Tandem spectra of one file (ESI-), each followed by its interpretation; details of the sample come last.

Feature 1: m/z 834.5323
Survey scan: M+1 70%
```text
    (66.9436) 29.8
    (76.9519) 26.0
    (78.9593) 90.6 "O3P-"
    (152.9959) 53.4 "C3H6O5P-"
    (225.0421) 26.2
    (283.2652) 100.0 "C18H35O2-"
    (302.2862) 78.1 "C21H36N-"
    (419.2596) 42.0 "C28H35O3-"
    (454.7038) 28.2
    (642.0379) 29.2
    (747.5035) 40.2
```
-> Likely formula C46H78NO10P ([M-H]-, ion C46H77NO10P-). (p = 0.97). Elutes at 13.8 min. CE 40.

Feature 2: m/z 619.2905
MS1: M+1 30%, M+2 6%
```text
    (59.0140) 4.1 "C2H3O2-"
    (78.9593) 50.9 "O3P-"
    (96.9625) 2.0
    (96.9699) 12.1 "H2O4P-"
    (152.9755) 1.8
    (152.9964) 87.3 "C3H6O5P-"
    (171.0069) 2.8
    (223.0022) 8.5 "C6H8O7P-"
    (241.0124) 22.9 "C6H10O8P-"
    (259.2434) 2.7
    (303.2332) 31.0 "C20H31O2-"
    (315.0491) 18.6 "C9H16O10P-"
    (619.2883) 100.0 "C29H48O12P- (precursor)"
```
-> LPI 20:4, C29H49O12P, [M-H]-; lysophosphatidylinositol by its class-specific fragments. Elutes at 14.2 min. CE 40.

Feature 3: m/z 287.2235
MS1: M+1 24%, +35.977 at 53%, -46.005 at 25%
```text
    (70.9575) 5.4
    (72.9932) 19.4 "C2HO3-"
    (75.0088) 7.0 "C2H3O3-"
    (101.0247) 14.4 "C4H5O3-"
    (142.9250) 8.5
    (183.1764) 15.3 "C12H23O-"
    (287.2235) 100.0 "C16H31O4- (precursor)"
```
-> Composition C16H31O4-; not identified further. (p = 0.97). Elutes at 14.1 min. CE 40.

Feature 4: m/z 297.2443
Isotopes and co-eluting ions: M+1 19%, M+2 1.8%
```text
    (127.1131) 1.1 "C8H15O-"
    (155.1085) 2.8 "C9H15O2-"
    (171.1032) 4.9 "C9H15O3-"
    (279.2338) 9.3 "C18H31O2- loss of H2O"
    (295.2292) 1.0
    (297.2441) 100.0 "C18H33O3- (precursor)"
```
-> Composition C18H33O3-; not identified further. Likely class: Fatty Acyls. (p = 1.00). Elutes at 14.0 min. CE 40.

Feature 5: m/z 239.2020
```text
    (57.0711) 6.1 "C4H9-"
    (59.0140) 71.2 "C2H3O2-"
    (223.0291) 25.8
    (239.2019) 100.0 "C15H27O2- (precursor)"
```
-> Composition C15H27O2-; not identified further. (p = 0.98). Elutes at 14.2 min. CE 40.

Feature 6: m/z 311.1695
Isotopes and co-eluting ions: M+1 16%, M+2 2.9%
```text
    (50.0078) 1.3
    (149.8770) 1.4
    (183.0127) 18.1 "C8H7O3S-"
    (197.0286) 32.2 "C9H9O3S-"
    (249.2228) 3.1
    (302.2809) 1.6
    (311.1695) 100.0 "C17H27O3S- (precursor)"
```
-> Likely formula C17H28O3S ([M-H]-, ion C17H27O3S-). Likely class: Benzene and substituted derivatives. (p = 0.98). Elutes at 13.8 min. CE 40.
Structure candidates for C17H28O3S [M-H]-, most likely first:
  5% 4-undecan-3-ylbenzenesulfonic acid, CCCCCCCCC(CC)c1ccc(S(=O)(=O)O)cc1
  4% 4-undecan-4-ylbenzenesulfonic acid, CCCCCCCC(CCC)c1ccc(S(=O)(=O)O)cc1 (in silico)
  3% C11-LAS, CCCCCCC(CCCC)c1ccc(S(=O)(=O)O)cc1
  88% none of these

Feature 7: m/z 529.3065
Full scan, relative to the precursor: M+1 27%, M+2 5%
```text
    (79.9577) 8.2
    (95.9527) 2.7
    (96.9604) 65.1 "HO4S-"
    (122.9764) 3.9 "C2H3O4S-"
    (529.3065) 100.0 "C24H49O10S- (precursor)"
```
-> Likely formula C24H50O10S ([M-H]-, ion C24H49O10S-). Likely class: Organic sulfuric acids and derivatives. (p = 0.97). Elutes at 14.2 min. CE 40.
Structure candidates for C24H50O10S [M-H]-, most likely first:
  48% CCCCCCCCCCCCOCCOCCOCCOCCOCCOCCOS(=O)(=O)O
  52% none of these

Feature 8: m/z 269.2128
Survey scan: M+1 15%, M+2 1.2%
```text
    (59.0141) 1.0
    (71.0505) 18.1 "C4H7O-"
    (83.0506) 2.7 "C5H7O-"
    (169.1602) 1.6 "C11H21O-"
    (197.1922) 2.7 "C13H25O- loss of C3H4O2"
    (223.2070) 3.3 "C15H27O- loss of CH2O2"
    (225.2229) 30.2 "C15H29O- loss of CO2"
    (251.2025) 7.7 "C16H27O2- loss of H2O"
    (269.2133) 100.0 "C16H29O3- (precursor)"
```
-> Composition C16H29O3-; not identified further. Likely class: Fatty Acyls. (p = 1.00). Elutes at 14.0 min. CE 40.

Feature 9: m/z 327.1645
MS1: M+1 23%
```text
    (79.9574) 3.1
    (100.0518) 1.4
    (101.1371) 1.5
    (119.0508) 2.1 "C8H7O-"
    (199.0079) 46.1 "C8H7O4S-"
    (247.2078) 4.6 "C17H27O- loss of SO3"
    (302.2945) 2.8
    (327.1637) 100.0 "C17H27O4S- (precursor)"
```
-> Likely formula C17H28O4S ([M-H]-, ion C17H27O4S-). (p = 0.96). Elutes at 14.0 min. CE 40.

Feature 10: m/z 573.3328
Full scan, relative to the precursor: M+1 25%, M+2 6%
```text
    (79.9577) 8.6
    (80.9649) 1.7
    (95.9530) 1.2
    (96.9604) 52.7 "HO4S-"
    (122.9764) 2.3 "C2H3O4S-"
    (573.3324) 100.0 "C26H53O11S- (precursor)"
```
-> Best ion formula, uncertain: C26H53O11S-. (p = 0.83). Elutes at 14.2 min. CE 40.

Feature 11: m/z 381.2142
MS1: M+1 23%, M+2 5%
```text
    (59.0140) 100.0 "C2H3O2-"
    (76.9703) 3.1
    (303.1815) 2.9
    (321.1929) 12.1 "C15H29O7- loss of C2H4O2"
```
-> Formula only (level 4): ion C17H33O9-; adduct uncertain. Elutes at 14.2 min. CE 40.

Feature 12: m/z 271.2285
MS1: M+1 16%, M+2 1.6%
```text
    (57.0347) 8.6 "C3H5O-"
    (71.0505) 5.7 "C4H7O-"
    (73.0297) 0.8
    (83.0507) 0.8
    (84.0220) 4.0
    (197.1919) 2.7 "C13H25O- loss of C3H6O2"
    (223.2079) 1.1
    (225.2228) 33.5 "C15H29O- loss of CH2O2"
    (235.2067) 7.5 "C16H27O- loss of 2 H2O"
    (253.2180) 12.9 "C16H29O2- loss of H2O"
    (269.2128) 4.2
    (271.2288) 100.0 "C16H31O3- (precursor)"
```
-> Composition C16H31O3-; not identified further. (p = 1.00). Elutes at 14.1 min. CE 40.

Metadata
Species: Mus musculus
Mass spectrometer: Thermo Q Exactive HF hybrid Orbitrap
Strain: C57 (wild-type control for Shank3b)
Genotype: wild type
Material: anterior cingulate cortex
Sample metadata: treatment: WT; chromatography: Reversed phase; Thermo Hypersil GOLD aQ (100 x 2.1mm,1.9um); sample source: Anterior Cingulate Cortex
Dataset: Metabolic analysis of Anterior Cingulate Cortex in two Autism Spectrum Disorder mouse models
